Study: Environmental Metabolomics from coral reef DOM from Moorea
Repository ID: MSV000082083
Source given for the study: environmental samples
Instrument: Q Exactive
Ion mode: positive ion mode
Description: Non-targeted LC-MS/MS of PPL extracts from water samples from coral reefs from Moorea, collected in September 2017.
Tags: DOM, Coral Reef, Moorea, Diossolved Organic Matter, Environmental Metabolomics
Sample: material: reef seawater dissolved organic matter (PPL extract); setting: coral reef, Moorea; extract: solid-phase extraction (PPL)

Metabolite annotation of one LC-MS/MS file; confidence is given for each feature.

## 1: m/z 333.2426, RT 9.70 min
147.117;100 C11H15+ / 191.143;91 C13H19O+ / 333.242;88 C21H33O3+ precursor / 159.117;79 C12H15+ / 81.070;66 C6H9+ / 119.086;64 C9H11+ / 121.101;63 C9H13+ / 145.101;63 / 275.201;60 C18H27O2+ (C3H6O lost) / 107.086;59 C8H11+ / 109.101;54 C8H13+ / 109.065;52 C7H9O+ / 95.086;52 C7H11+ / 133.101;50 C10H13+ / 123.117;50 C9H15+ / 137.096;46 C9H13O+ / 259.206;45 C18H27O+ (C3H6O2 lost) / 187.148;45 C14H19+ / 173.133;44 C13H17+ / 105.070;43 C8H9+ / 141.091;43 C8H13O2+ / 185.133;42 C14H17+ / 203.143;41 C14H19O+ / 161.133;39 C12H17+ / 135.117;38 C10H15+ / 315.232;37 C21H31O2+ (H2O lost) / 283.206;34 C20H27O+ (CH6O2 lost) / 171.117;32 C13H15+ / 131.086;32 / 199.148;32 C15H19+ / 149.096;31 C10H13O+ / 93.070;31 C7H9+ / 243.175;31 C17H23O+ (C4H10O2 lost) / 115.076;31 C6H11O2+ / 241.195;29 C18H25+ (C3H8O3 lost) / 301.216;29
Annotation: Ion formula C21H33O3+; adduct and structure open.

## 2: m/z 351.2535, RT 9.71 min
147.117;100 C11H15+ / 333.243;81 C21H33O3+ (H2O lost) / 191.143;79 C13H19O+ / 81.070;79 C6H9+ / 159.117;74 C12H15+ / 121.101;70 C9H13+ / 275.201;69 C18H27O2+ (C3H8O2 lost) / 119.086;66 C9H11+ / 145.101;66 / 107.086;66 C8H11+ / 109.101;66 C8H13+ / 133.101;62 C10H13+ / 141.091;59 C8H13O2+ / 95.086;57 C7H11+ / 109.065;57 C7H9O+ / 123.117;54 C9H15+ / 115.076;51 C6H11O2+ / 187.148;48 C14H19+ / 185.133;47 C14H17+ / 203.143;47 C14H19O+ / 173.133;46 C13H17+ / 283.206;45 C20H27O+ (CH8O3 lost) / 135.117;45 C10H15+ / 149.096;45 C10H13O+ / 259.206;43 C18H27O+ (C3H8O3 lost) / 315.232;43 C21H31O2+ (2 H2O lost) / 105.070;41 C8H9+ / 161.133;41 C12H17+ / 171.117;40 C13H15+ / 137.096;40 C9H13O+ / 93.070;39 C7H9+ / 243.175;37 / 301.216;35 C20H29O2+ (CH6O2 lost) / 199.148;35 / 241.196;34 C18H25+ / 131.086;33
Annotation: C21H35O4+; most likely C21H34O4 as [M+H]+. No structure assigned.

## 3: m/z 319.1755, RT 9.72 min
129.018;100 C5H5O4+ / 185.081;52 C9H13O4+ / 143.034;32 C6H7O4+ / 101.023;9 C4H5O3+ / 139.003;7 / 111.008;5 C5H3O3+
Annotation: C15H27O7+; most likely C15H26O7 as [M+H]+. No structure assigned.
Structure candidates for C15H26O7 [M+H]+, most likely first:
CCCCOC(=O)CC(O)(CC(=O)OCCCC)C(=O)OC (in silico), p=12%
CCCCOC(=O)CC(O)(CC(=O)OC)C(=O)OCCCC (in silico), p=7%
CCCCOC(CC(=O)OC)(CC(=O)OCCC)C(=O)OC, p=3%
other, p=78%

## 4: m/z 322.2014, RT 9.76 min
273.149;100 C17H21O3+ (CH7NO lost) / 255.138;60 C17H19O2+ (CH9NO2 lost) / 227.143;59 C16H19O+ (C2H9NO3 lost) / 185.133;34 C14H17+ / 199.148;33 C15H19+ / 305.175;32 C18H25O4+ (NH3 lost) / 287.164;24 C18H23O3+ (H2O + NH3 lost) / 213.128;22 C15H17O+ / 259.169;19 C17H23O2+ (CH5NO2 lost) / 117.055;18 C5H9O3+ / 209.133;18 C16H17+ / 157.101;15 C12H13+ / 143.086;14 C11H11+ / 81.070;11 C6H9+ / 145.101;11 / 183.117;10 / 105.070;10 C8H9+ / 245.154;9 C16H21O2+ (C2H7NO2 lost) / 131.086;8 / 115.075;8 C6H11O2+ / 119.086;7 C9H11+ / 107.086;7 C8H11+ / 185.096;7 / 171.081;6 C12H11O+ / 93.070;6 C7H9+ / 231.138;6 C15H19O2+ (C3H9NO2 lost) / 237.128;6 C17H17O+ (CH11NO3 lost) / 171.117;6 C13H15+ / 169.101;6 C13H13+ / 195.117;6 C15H15+ / 129.018;5 C5H5O4+ / 159.117;5 C12H15+ / 207.102;5 C12H15O3+ / 171.138;4 C10H19O2+ / 139.112;4 C9H15O+ / 121.065;4 C8H9O+
Annotation: C18H28NO4+; most likely C18H24O4 as [M+NH4]+. No structure assigned.

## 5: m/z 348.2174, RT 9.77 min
285.185;100 C19H25O2+ (CH5NO2 lost) / 331.190;83 C20H27O4+ (NH3 lost) / 129.018;30 C5H5O4+ / 239.180;18 C18H23+ / 348.222;13 / 130.022;13 / 145.101;12 / 313.180;12 C20H25O3+ (H2O + NH3 lost) / 241.196;11 C18H25+ / 157.101;11 C12H13+ / 143.086;11 C11H11+ / 95.086;10 C7H11+ / 159.117;10 C12H15+ / 109.101;9 C8H13+ / 267.175;9 C19H23O+ (CH7NO3 lost) / 119.086;9 C9H11+ / 81.070;9 C6H9+ / 197.133;9 C15H17+ / 185.133;9 C14H17+ / 133.101;9 C10H13+ / 105.070;8 C8H9+ / 183.117;8 C14H15+ / 185.081;8 C9H13O4+ / 186.085;8 / 107.086;8 C8H11+ / 93.070;7 C7H9+ / 171.117;7 C13H15+ / 131.086;7 / 147.117;7 C11H15+ / 199.148;7 C15H19+ / 187.076;7 C12H11O2+ / 175.148;6 C13H19+ / 215.107;6 C14H15O2+ / 257.190;5 C18H25O+ (C2H5NO3 lost) / 169.101;5 C13H13+ / 121.101;5 C9H13+
Annotation: C20H30NO4+; most likely C20H26O4 as [M+NH4]+. No structure assigned.

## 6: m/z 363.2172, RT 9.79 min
189.091;100 C12H13O2+ / 313.180;68 C20H25O3+ (CH6O2 lost) / 285.185;65 C19H25O2+ (C2H6O3 lost) / 95.086;47 C7H11+ / 161.096;44 C11H13O+ / 145.101;39 / 215.107;36 C14H15O2+ / 295.169;31 C20H23O2+ (CH8O3 lost) / 109.101;29 C8H13+ / 191.107;29 C12H15O2+ / 363.217;25 C21H31O5+ precursor / 267.174;25 C19H23O+ (C2H8O4 lost) / 217.123;23 C14H17O2+ / 105.070;22 C8H9+ / 171.117;22 C13H15+ / 331.190;21 C20H27O4+ (CH4O lost) / 159.117;21 C12H15+ / 201.091;20 C13H13O2+ / 107.086;20 C8H11+ / 157.101;19 C12H13+ / 239.180;19 C18H23+ / 143.086;19 C11H11+ / 185.133;18 C14H17+ / 119.086;17 C9H11+ / 147.117;17 C11H15+ / 243.138;17 C16H19O2+ / 93.070;16 C7H9+ / 229.123;16 C15H17O2+ / 203.107;16 C13H15O2+ / 121.101;15 C9H13+ / 131.086;15 / 133.101;15 C10H13+ / 183.117;15 C14H15+ / 197.133;15 C15H17+ / 199.148;14 C15H19+ / 81.070;14 C6H9+
Annotation: C21H31O5+; most likely C21H30O5 as [M+H]+. No structure assigned.

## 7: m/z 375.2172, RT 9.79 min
315.196;100 C20H27O3+ (C2H4O2 lost) / 215.143;75 C15H19O+ / 297.185;41 C20H25O2+ (C2H6O3 lost) / 269.190;37 C19H25O+ / 157.101;36 C12H13+ / 375.216;33 C22H31O5+ precursor / 145.101;30 / 195.117;30 C15H15+ / 213.128;29 C15H17O+ / 159.117;29 C12H15+ / 185.133;28 C14H17+ / 251.180;27 C19H23+ / 109.101;26 C8H13+ / 197.133;26 C15H17+ / 119.086;25 C9H11+ / 143.086;24 C11H11+ / 287.200;24 C19H27O2+ (C3H4O3 lost) / 105.070;23 C8H9+ / 183.117;23 C14H15+ / 169.101;22 C13H13+ / 131.086;21 / 209.133;21 C16H17+ / 171.117;21 C13H15+ / 107.086;21 C8H11+ / 83.049;20 C5H7O+ / 133.101;19 C10H13+ / 279.174;19 C20H23O+ (C2H8O4 lost) / 81.070;19 C6H9+ / 211.148;19 C16H19+ / 173.133;18 C13H17+ / 187.112;18 C13H15O+ / 159.081;18 C11H11O+ / 95.086;18 C7H11+ / 241.122;17 C16H17O2+ / 93.070;16 C7H9+ / 225.164;15 C17H21+
Annotation: Ion formula C22H31O5+; adduct and structure open.

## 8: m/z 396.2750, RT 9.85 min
109.101;100 C8H13+ / 247.170;88 C16H23O2+ / 315.196;30 C20H27O3+ (C2H11NO2 lost) / 185.096;21 C13H13O+ / 287.201;16 C19H27O2+ / 229.159;15 / 167.086;13 C13H11+ / 111.081;11 C7H11O+ / 297.185;8 C20H25O2+ (C2H13NO3 lost) / 81.070;8 C6H9+ / 105.070;7 C8H9+ / 217.123;6 C14H17O2+ / 245.154;6 / 143.086;6 C11H11+ / 145.101;6 / 119.086;6 C9H11+ / 229.124;5 / 107.086;5 C8H11+ / 157.101;5 C12H13+ / 319.191;4 C19H27O4+ (C3H11NO lost) / 95.086;4 C7H11+ / 131.086;4 / 332.225;4 / 159.117;4 C12H15+ / 133.101;4 C10H13+ / 241.195;4
Annotation: C22H38NO5+; most likely C22H34O5 as [M+NH4]+. No structure assigned.

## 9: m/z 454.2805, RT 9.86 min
109.101;100 C8H13+ / 295.170;35 / 295.206;29 C21H27O+ / 327.196;23 C21H27O3+ / 327.233;15 C22H31O2+ / 195.117;15 C15H15+ / 163.076;14 C10H11O2+ / 239.107;13 C16H15O2+ / 227.143;12 C16H19O+ / 215.107;12 C14H15O2+ / 271.170;11 / 157.101;11 C12H13+ / 171.117;11 C13H15+ / 263.180;10 / 209.133;10 C16H17+ / 183.117;10 C14H15+ / 251.180;9 / 237.111;9 / 169.101;9 C13H13+ / 243.138;9 C16H19O2+ / 143.086;9 C11H11+ / 119.086;9 C9H11+ / 211.112;9 C15H15O+ / 81.070;8 C6H9+ / 133.101;8 C10H13+ / 313.217;8 C21H29O2+ / 223.149;8 C17H19+ / 207.117;7 C16H15+ / 253.122;7 / 226.136;7 / 225.128;7 C16H17O+ / 267.175;7 / 229.123;7 C15H17O2+ / 249.164;7 C19H21+ / 227.108;7 C15H15O2+ / 213.092;7 C14H13O2+
Annotation: C24H40NO7+; most likely C24H36O7 as [M+NH4]+. No structure assigned.

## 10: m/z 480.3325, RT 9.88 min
109.101;100 C8H13+ / 145.101;95 / 241.159;78 C17H21O+ / 172.133;73 C9H18NO2+ / 213.164;66 C16H21+ / 119.086;58 C9H11+ / 157.102;58 C12H13+ / 273.185;56 C18H25O2+ / 259.170;54 C17H23O2+ / 173.118;52 C9H17O3+ / 107.086;50 C8H11+ / 81.070;49 C6H9+ / 105.070;47 C8H9+ / 115.076;43 C6H11O2+ / 133.101;43 C10H13+ / 95.086;43 C7H11+ / 159.117;41 C12H15+ / 199.149;41 C15H19+ / 197.133;39 C15H17+ / 93.070;38 C7H9+ / 223.149;37 / 121.101;37 C9H13+ / 143.086;34 C11H11+ / 131.086;34 / 171.117;32 C13H15+ / 147.117;30 C11H15+ / 155.107;28 C9H15O2+ / 183.117;28 C14H15+ / 135.081;26 C9H11O+ / 169.101;26 C13H13+ / 161.096;24 C11H13O+ / 109.065;23 C7H9O+ / 85.065;23 C5H9O+ / 173.133;22 C13H17+ / 185.133;22 C14H17+ / 447.347;22
Annotation: Ion formula C27H46NO6+; adduct and structure open.

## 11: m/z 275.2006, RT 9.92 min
105.070;100 C8H9+ / 147.117;85 C11H15+ / 243.175;81 C17H23O+ (CH4O lost) / 275.200;80 C18H27O2+ precursor / 119.086;70 C9H11+ / 225.164;61 C17H21+ (CH6O2 lost) / 201.164;53 C15H21+ (C3H6O2 lost) / 183.117;44 / 159.117;39 C12H15+ / 115.075;39 C6H11O2+ / 145.101;38 / 81.070;35 C6H9+ / 133.101;32 C10H13+ / 173.133;27 C13H17+ / 169.101;27 / 95.086;26 C7H11+ / 197.133;24 C15H17+ (C3H10O2 lost) / 107.086;22 C8H11+ / 199.148;21 C15H19+ (C3H8O2 lost) / 187.112;18 C13H15O+ (C5H12O lost) / 201.128;18 C14H17O+ (C4H10O lost) / 157.101;18 C12H13+ / 215.144;18 C15H19O+ (C3H8O lost) / 131.086;17 / 173.096;15 C12H13O+ / 121.101;15 C9H13+ / 93.070;14 C7H9+ / 109.101;14 C8H13+ / 257.154;13 / 187.148;13 C14H19+ (C4H8O2 lost) / 161.133;11 C12H17+ / 215.179;11 C16H23+ (C2H4O2 lost) / 85.065;11 C5H9O+ / 91.054;10 C7H7+ / 243.139;10 / 229.159;10 C16H21O+ (C2H6O lost)
Annotation: Ion formula C18H27O2+; adduct and structure open.

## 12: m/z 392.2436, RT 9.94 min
297.185;100 C20H25O2+ (C2H9NO3 lost) / 315.196;62 C20H27O3+ (C2H7NO2 lost) / 257.154;55 C17H21O2+ / 279.174;50 C20H23O+ / 105.070;43 C8H9+ / 223.112;43 / 145.101;42 / 119.086;29 C9H11+ / 133.101;20 C10H13+ / 219.138;20 C14H19O2+ / 107.086;20 C8H11+ / 91.054;19 C7H7+ / 177.091;17 C11H13O2+ / 207.102;17 C12H15O3+ / 235.133;16 C14H19O3+ / 217.123;15 C14H17O2+ / 131.086;15 / 147.117;15 C11H15+ / 93.070;15 C7H9+ / 241.123;14 / 287.200;12 C19H27O2+ / 81.070;11 C6H9+ / 109.101;11 C8H13+ / 251.180;11 C19H23+ / 229.159;10 C16H21O+ / 159.117;10 C12H15+ / 157.101;10 C12H13+ / 173.096;10 C12H13O+ / 121.101;10 C9H13+ / 197.133;9 C15H17+ / 171.117;9 C13H15+ / 191.107;9 C12H15O2+ / 189.091;9 C12H13O2+ / 173.133;9 C13H17+ / 195.117;8 C15H15+ / 209.133;8 C16H17+
Annotation: C22H34NO5+; most likely C22H30O5 as [M+NH4]+. No structure assigned.
